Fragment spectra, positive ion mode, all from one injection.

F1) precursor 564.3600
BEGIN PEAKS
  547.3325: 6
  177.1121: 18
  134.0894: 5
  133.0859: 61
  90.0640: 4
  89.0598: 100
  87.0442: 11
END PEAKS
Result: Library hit: dodecaethylene glycol; C24H50O13; [M+NH4]+; OCCOCCOCCOCCOCCOCCOCCOCCOCCOCCOCCOCCO. (Organic oxygen compounds > Organooxygen compounds). tR 2.4 min.
Assigned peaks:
- 547.3325: C24H51O13+
- 177.1121: C8H17O4+ (*CCOCCOCCOCCO)
- 133.0859: C6H13O3+ (*CCOCCOCCO)
- 89.0598: C4H9O2+ (*CCOCCO)
- 87.0442: C4H7O2+

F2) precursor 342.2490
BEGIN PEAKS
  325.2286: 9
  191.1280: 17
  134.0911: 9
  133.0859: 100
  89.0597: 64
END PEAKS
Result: C15H36NO7+; most likely C15H32O7 as [M+NH4]+. No structure assigned. Class: Organooxygen compounds. (p = 0.97). tR 2.4 min.
Assigned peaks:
- 133.0859: C6H13O3+
- 89.0597: C4H9O2+
Candidates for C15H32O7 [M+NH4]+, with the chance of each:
- CC(O)COC(C)COC(C)COCCOCCOCCO (in silico) (0.10)
- CC(CO)OCC(C)OCC(C)OCCOCCOCCO (in silico) (0.07)
- none of these (0.83)

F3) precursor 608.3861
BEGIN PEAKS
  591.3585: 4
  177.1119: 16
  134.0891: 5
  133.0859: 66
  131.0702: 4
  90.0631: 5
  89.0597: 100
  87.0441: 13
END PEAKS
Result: Neutral formula C26H54O14 ([M+NH4]+); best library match HO-PEG13-OH, SMILES OCCOCCOCCOCCOCCOCCOCCOCCOCCOCCOCCOCCOCCO. tR 2.4 min.
Assigned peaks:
- 177.1119: C8H17O4+ (*CCOCCOCCOCCO)
- 133.0859: C6H13O3+ (*CCOCCOCCO)
- 89.0597: C4H9O2+ (*CCOCCO)
- 87.0441: C4H7O2+

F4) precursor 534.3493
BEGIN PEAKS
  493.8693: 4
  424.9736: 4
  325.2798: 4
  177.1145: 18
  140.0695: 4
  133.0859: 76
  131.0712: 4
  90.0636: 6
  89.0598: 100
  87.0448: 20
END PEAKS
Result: C23H52NO12+; most likely C23H48O12 as [M+NH4]+. No structure assigned. Class: Organooxygen compounds. (p = 0.97). tR 2.5 min.
Assigned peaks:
- 177.1145: C11H15NO+•
- 133.0859: C6H13O3+
- 131.0712: C6H11O3+
- 89.0598: C4H9O2+
- 87.0448: C4H7O2+
Candidates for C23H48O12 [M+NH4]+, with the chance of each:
- CC(O)COCCOCCOCCOCCOCCOCCOCCOCCOCCOCCO (0.30)
- COCCOCCOCCOCCOCCOCCOCCOCCOCCOCCOCCO (0.28)
- OCCCOCCOCCOCCOCCOCCOCCOCCOCCOCCOCCO (0.12)
- CC(CO)OCCOCCOCCOCCOCCOCCOCCOCCOCCOCCO (in silico) (0.03)
- none of these (0.27)

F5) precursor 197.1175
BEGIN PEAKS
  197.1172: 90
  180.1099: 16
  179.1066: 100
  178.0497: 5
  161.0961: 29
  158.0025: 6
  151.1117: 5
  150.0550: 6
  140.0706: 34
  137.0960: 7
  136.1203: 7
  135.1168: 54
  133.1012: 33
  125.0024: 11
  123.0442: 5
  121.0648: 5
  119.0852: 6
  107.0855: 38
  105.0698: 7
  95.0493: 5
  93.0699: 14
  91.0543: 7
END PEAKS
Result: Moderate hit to Loliolide, CC1(C)CC(O)CC2(C)OC(=O)C=C12; C11H16O3 as [M+H]+. The formula is firmer than the structure. Compound class: Organoheterocyclic compounds / Benzofurans. tR 2.5 min.
Assigned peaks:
- 197.1172: C11H17O3+ precursor
- 179.1066: C11H15O2+
- 161.0961: C11H13O+
- 151.1117: C10H15O+
- 137.0960: C9H13O+
- 135.1168: C10H15+
- 133.1012: C10H13+
- 123.0442: C7H7O2+
- 121.0648: C8H9O+
- 119.0852: C9H11+
- 107.0855: C8H11+
- 105.0698: C8H9+
- 95.0493: C6H7O+
- 93.0699: C7H9+
- 91.0543: C7H7+

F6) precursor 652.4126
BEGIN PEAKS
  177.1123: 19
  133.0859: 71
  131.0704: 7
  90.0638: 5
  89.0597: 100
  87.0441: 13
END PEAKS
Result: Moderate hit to HO-PEG14-OH, C(COCCOCCOCCOCCOCCOCCOCCOCCOCCOCCOCCOCCO)OCCO; C28H58O15 as [M+NH4]+. The formula is firmer than the structure. tR 2.5 min.
Assigned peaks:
- 177.1123: C8H17O4+
- 133.0859: C6H13O3+
- 131.0704: C6H11O3+
- 89.0597: C4H9O2+
- 87.0441: C4H7O2+

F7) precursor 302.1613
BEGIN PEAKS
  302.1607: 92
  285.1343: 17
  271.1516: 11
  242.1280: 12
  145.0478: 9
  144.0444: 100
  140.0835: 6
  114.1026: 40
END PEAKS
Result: C15H20N5O2+; most likely C15H19N5O2 as [M+H]+. No structure assigned. Class: Indoles and derivatives. (p = 0.99). tR 2.5 min.
Assigned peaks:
- 302.1607: C15H20N5O2+ precursor
- 285.1343: C15H17N4O2+
- 242.1280: C14H16N3O+
- 144.0444: C9H6NO+
- 114.1026: C5H12N3+
Candidates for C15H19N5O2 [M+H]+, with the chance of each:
- N=C(N)NCCCCNC(=O)C(=O)c1c[nH]c2ccccc12 (in silico) (0.19)
- none of these (0.81)

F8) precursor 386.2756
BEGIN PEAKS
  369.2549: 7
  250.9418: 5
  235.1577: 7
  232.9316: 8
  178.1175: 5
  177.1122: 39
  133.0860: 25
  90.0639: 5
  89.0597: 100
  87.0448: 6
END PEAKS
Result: C17H40NO8+; most likely C17H36O8 as [M+NH4]+. No structure assigned. Class: Organooxygen compounds. (p = 0.98). tR 2.5 min.
Assigned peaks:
- 177.1122: C8H17O4+
- 133.0860: C6H13O3+
- 89.0597: C4H9O2+
- 87.0448: C4H7O2+
Candidates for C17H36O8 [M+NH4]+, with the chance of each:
- CC(O)COC(C)COC(C)COCCOCCOCCOCCO (in silico) (0.07)
- CC(CO)OCC(C)OCC(C)OCCOCCOCCOCCO (in silico) (0.06)
- none of these (0.87)

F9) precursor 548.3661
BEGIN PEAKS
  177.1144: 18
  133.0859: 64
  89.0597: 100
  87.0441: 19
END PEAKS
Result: C24H54NO12+; most likely C24H50O12 as [M+NH4]+. No structure assigned. Class: Organooxygen compounds. (p = 0.94). tR 2.6 min.
Assigned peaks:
- 177.1144: C11H15NO+•
- 133.0859: C6H13O3+
- 89.0597: C4H9O2+
- 87.0441: C4H7O2+
Candidates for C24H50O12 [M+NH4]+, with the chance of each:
- CCOCCOCCOCCOCCOCCOCCOCCOCCOCCOCCOCCO (in silico) (0.13)
- none of these (0.87)

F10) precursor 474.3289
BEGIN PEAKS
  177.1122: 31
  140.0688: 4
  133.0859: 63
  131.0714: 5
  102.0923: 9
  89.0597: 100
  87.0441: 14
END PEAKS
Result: C21H48NO10+; most likely C21H44O10 as [M+NH4]+. No structure assigned. Class: Organooxygen compounds. (p = 0.94). tR 2.7 min.
Assigned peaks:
- 177.1122: C8H17O4+
- 133.0859: C6H13O3+
- 89.0597: C4H9O2+
- 87.0441: C4H7O2+
Candidates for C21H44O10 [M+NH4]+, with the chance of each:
- CCCOCCOCCOCCOCCOCCOCCOCCOCCOCCO (0.10)
- CC(O)COC(C)COC(C)COCCOCCOCCOCCOCCOCCO (in silico) (0.08)
- CC(CO)OCC(C)OCC(C)OCCOCCOCCOCCOCCOCCO (in silico) (0.07)
- CC(C)OCCOCCOCCOCCOCCOCCOCCOCCOCCO (0.03)
- none of these (0.72)

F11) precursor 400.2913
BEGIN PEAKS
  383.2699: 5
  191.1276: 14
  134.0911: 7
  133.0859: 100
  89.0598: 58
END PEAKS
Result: C18H42NO8+; most likely C18H38O8 as [M+NH4]+. No structure assigned. Class: Organooxygen compounds. (p = 0.98). tR 2.8 min.
Assigned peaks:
- 191.1276: C9H19O4+
- 133.0859: C6H13O3+
- 89.0598: C4H9O2+
Candidates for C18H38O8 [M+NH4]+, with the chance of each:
- CC(O)COC(C)COC(C)COC(C)COCCOCCOCCO (in silico) (0.07)
- CC(CO)OCC(C)OCC(C)OCC(C)OCCOCCOCCO (in silico) (0.06)
- none of these (0.87)

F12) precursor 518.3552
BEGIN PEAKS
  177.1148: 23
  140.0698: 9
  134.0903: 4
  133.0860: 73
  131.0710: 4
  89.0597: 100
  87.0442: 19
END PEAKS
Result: Composition C23H52NO11+; not identified further. Class: Organooxygen compounds. (p = 0.99). tR 2.8 min.
Assigned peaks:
- 177.1148: C11H15NO+•
- 133.0860: C6H13O3+
- 131.0710: C6H11O3+
- 89.0597: C4H9O2+
- 87.0442: C4H7O2+

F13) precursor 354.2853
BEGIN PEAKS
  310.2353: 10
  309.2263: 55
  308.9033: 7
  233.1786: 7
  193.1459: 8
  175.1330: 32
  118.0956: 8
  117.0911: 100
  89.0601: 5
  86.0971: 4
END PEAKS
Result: C17H40NO6+; most likely C17H36O6 as [M+NH4]+. No structure assigned. Class: Organooxygen compounds. (p = 0.96). tR 2.8 min.
Assigned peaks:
- 309.2263: C15H33O6+
- 175.1330: C9H19O3+
- 117.0911: C6H13O2+
- 89.0601: C4H9O2+
Candidates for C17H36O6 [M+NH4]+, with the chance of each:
- CCOCC(C)OCC(C)OCC(C)OCC(C)OCC(C)O (0.43)
- CCOC(C)COC(C)COC(C)COC(C)COC(C)CO (0.11)
- CCOCCCOCCCOCCCOCCCOCCCO (in silico) (0.03)
- none of these (0.43)

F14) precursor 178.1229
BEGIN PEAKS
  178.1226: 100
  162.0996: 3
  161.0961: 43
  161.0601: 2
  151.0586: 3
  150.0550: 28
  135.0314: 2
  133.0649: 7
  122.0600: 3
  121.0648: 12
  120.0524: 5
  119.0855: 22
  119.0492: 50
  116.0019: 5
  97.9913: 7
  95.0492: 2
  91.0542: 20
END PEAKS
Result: Composition C11H16NO+; not identified further. (p = 1.00). tR 2.8 min.
Assigned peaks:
- 178.1226: C11H16NO+ precursor
- 161.0961: C11H13O+
- 133.0649: C9H9O+
- 122.0600: C7H8NO+
- 121.0648: C8H9O+
- 119.0855: C9H11+
- 119.0492: C8H7O+
- 95.0492: C6H7O+
- 91.0542: C7H7+

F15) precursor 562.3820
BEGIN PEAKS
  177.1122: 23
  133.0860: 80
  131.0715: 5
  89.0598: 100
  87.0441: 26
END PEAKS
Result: C25H56NO12+; most likely C25H52O12 as [M+NH4]+. No structure assigned. Class: Organooxygen compounds. (p = 0.96). tR 2.8 min.
Assigned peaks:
- 177.1122: C8H17O4+
- 133.0860: C6H13O3+
- 89.0598: C4H9O2+
- 87.0441: C4H7O2+
Candidates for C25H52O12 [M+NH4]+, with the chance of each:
- CC(C)OCCOCCOCCOCCOCCOCCOCCOCCOCCOCCOCCO (0.06)
- CCOCCOCCOCCOCCOCCOCCOCCOCCOCCOCCOCCOC (0.05)
- CC(COCCOCCOCCOCCOCCO)OCC(C)OCC(C)OCCOCCOCCO (in silico) (0.04)
- none of these (0.85)

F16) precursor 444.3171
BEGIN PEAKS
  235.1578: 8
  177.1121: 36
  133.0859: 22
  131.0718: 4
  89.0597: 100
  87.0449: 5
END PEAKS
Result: C20H46NO9+; most likely C20H42O9 as [M+NH4]+. No structure assigned. Class: Organooxygen compounds. (p = 0.99). tR 2.8 min.
Assigned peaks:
- 177.1121: C8H17O4+
- 133.0859: C6H13O3+
- 89.0597: C4H9O2+
- 87.0449: C4H7O2+
Candidates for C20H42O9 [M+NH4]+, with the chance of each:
- CC(O)COC(C)COC(C)COC(C)COCCOCCOCCOCCO (in silico) (0.12)
- CC(CO)OCC(C)OCC(C)OCC(C)OCCOCCOCCOCCO (in silico) (0.09)
- none of these (0.79)

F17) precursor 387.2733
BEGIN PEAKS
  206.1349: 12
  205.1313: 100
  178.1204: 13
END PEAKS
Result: Composition C20H36N4NaO2+; not identified further. (p = 0.98). tR 2.9 min.
Assigned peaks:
- 205.1313: C10H18N2NaO+
- 178.1204: C9H17NNaO+

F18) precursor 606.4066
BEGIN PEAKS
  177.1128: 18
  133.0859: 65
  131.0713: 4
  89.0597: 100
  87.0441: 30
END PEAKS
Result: C27H60NO13+; most likely C27H56O13 as [M+NH4]+. No structure assigned. Class: Organooxygen compounds. (p = 0.98). tR 2.9 min.
Assigned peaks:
- 177.1128: C8H17O4+
- 133.0859: C6H13O3+
- 89.0597: C4H9O2+
- 87.0441: C4H7O2+

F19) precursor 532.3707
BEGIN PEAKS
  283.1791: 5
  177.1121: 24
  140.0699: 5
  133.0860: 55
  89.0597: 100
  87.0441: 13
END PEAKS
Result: C24H54NO11+; most likely C24H50O11 as [M+NH4]+. No structure assigned. Class: Organooxygen compounds. (p = 0.96). tR 3.0 min.
Assigned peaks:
- 177.1121: C8H17O4+
- 133.0860: C6H13O3+
- 89.0597: C4H9O2+
- 87.0441: C4H7O2+
Candidates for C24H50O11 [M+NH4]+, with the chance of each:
- CC(CO)OCC(C)OCC(C)OCC(C)OCCOCCOCCOCCOCCOCCO (in silico) (0.08)
- CCCCOCCOCCOCCOCCOCCOCCOCCOCCOCCOCCO (0.08)
- CCC(C)OCCOCCOCCOCCOCCOCCOCCOCCOCCOCCO (0.04)
- none of these (0.80)

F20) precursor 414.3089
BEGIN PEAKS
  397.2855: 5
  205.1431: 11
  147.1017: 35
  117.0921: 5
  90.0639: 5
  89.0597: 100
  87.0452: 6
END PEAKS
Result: C19H44NO8+; most likely C19H40O8 as [M+NH4]+. No structure assigned. Class: Organooxygen compounds. (p = 0.96). tR 3.0 min.
Assigned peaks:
- 205.1431: C10H21O4+
- 147.1017: C7H15O3+
- 89.0597: C4H9O2+

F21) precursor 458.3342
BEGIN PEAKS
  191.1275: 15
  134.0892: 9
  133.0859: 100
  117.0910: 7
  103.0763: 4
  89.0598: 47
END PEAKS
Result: C21H48NO9+; most likely C21H44O9 as [M+NH4]+. No structure assigned. Class: Organooxygen compounds. (p = 0.96). tR 3.1 min.
Assigned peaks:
- 191.1275: C9H19O4+
- 133.0859: C6H13O3+
- 117.0910: C6H13O2+
- 103.0763: C5H11O2+
- 89.0598: C4H9O2+
Candidates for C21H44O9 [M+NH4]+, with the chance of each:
- CC(CO)OCC(C)OCC(C)OCC(C)OCC(C)OCCOCCOCCO (in silico) (0.09)
- CC(O)COC(C)COC(C)COC(C)COC(C)COCCOCCOCCO (in silico) (0.04)
- none of these (0.87)

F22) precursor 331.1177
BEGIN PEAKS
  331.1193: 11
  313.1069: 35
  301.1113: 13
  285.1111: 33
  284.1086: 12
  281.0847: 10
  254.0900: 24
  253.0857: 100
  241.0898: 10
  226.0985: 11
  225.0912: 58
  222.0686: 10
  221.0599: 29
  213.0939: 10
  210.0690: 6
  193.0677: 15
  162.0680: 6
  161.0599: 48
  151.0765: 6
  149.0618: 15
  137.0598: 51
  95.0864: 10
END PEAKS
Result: C18H19O6+; most likely C18H18O6 as [M+H]+. No structure assigned. (p = 0.98). tR 3.1 min.
Assigned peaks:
- 331.1193: C18H19O6+ precursor
- 313.1069: C18H17O5+
- 285.1111: C17H17O4+
- 253.0857: C16H13O3+
- 226.0985: C15H14O2+•
- 225.0912: C15H13O2+
- 221.0599: C15H9O2+
- 161.0599: C10H9O2+
- 137.0598: C8H9O2+
- 95.0864: C7H11+
Candidates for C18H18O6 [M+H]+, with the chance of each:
- Ficusal, COc1cc(C2Oc3c(OC)cc(C=O)cc3C2CO)ccc1O (0.34)
- COc1cc(O)cc(C2Oc3c(OC)cc(C=O)cc3C2CO)c1 (0.05)
- 3,4-bis(4-hydroxy-3-methoxyphenyl)oxolan-2-one, COc1cc(C2COC(=O)C2c2ccc(O)c(OC)c2)ccc1O (0.05)
- none of these (0.56)

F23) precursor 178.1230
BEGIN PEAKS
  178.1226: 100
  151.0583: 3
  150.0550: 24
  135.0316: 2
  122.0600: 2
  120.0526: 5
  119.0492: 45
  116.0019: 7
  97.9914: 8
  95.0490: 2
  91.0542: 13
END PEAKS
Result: Composition C11H16NO+; not identified further. (p = 0.96). tR 3.1 min.
Assigned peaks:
- 178.1226: C11H16NO+ precursor
- 122.0600: C7H8NO+
- 119.0492: C8H7O+
- 95.0490: C6H7O+
- 91.0542: C7H7+

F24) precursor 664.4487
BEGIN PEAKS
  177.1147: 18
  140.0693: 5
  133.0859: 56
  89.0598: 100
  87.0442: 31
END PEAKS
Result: C30H66NO14+; most likely C30H62O14 as [M+NH4]+. No structure assigned. Class: Organooxygen compounds. (p = 0.95). tR 3.1 min.
Assigned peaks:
- 177.1147: C11H15NO+•
- 133.0859: C6H13O3+
- 89.0598: C4H9O2+
- 87.0442: C4H7O2+

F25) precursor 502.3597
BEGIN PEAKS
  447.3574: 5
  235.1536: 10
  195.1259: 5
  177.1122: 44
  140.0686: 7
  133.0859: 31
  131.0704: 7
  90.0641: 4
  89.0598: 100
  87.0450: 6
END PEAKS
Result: C23H52NO10+; most likely C23H48O10 as [M+NH4]+. No structure assigned. Class: Organooxygen compounds. (p = 0.91). tR 3.2 min.
Assigned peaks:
- 235.1536: C11H23O5+
- 177.1122: C8H17O4+
- 133.0859: C6H13O3+
- 131.0704: C6H11O3+
- 89.0598: C4H9O2+
- 87.0450: C4H7O2+
Candidates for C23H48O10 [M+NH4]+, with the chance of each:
- CC(CO)OCC(C)OCC(C)OCC(C)OCC(C)OCCOCCOCCOCCO (in silico) (0.09)
- CC(O)COC(C)COC(C)COC(C)COC(C)COCCOCCOCCOCCO (in silico) (0.08)
- none of these (0.83)

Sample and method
Sample origin: Zea mays with Bacillus subtilis
Mass spectrometer: Q-Exactive
Preparation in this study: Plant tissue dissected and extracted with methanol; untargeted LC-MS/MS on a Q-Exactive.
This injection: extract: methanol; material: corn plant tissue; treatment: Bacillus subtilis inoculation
Title: Corn-Bacillus Interaction V
MassIVE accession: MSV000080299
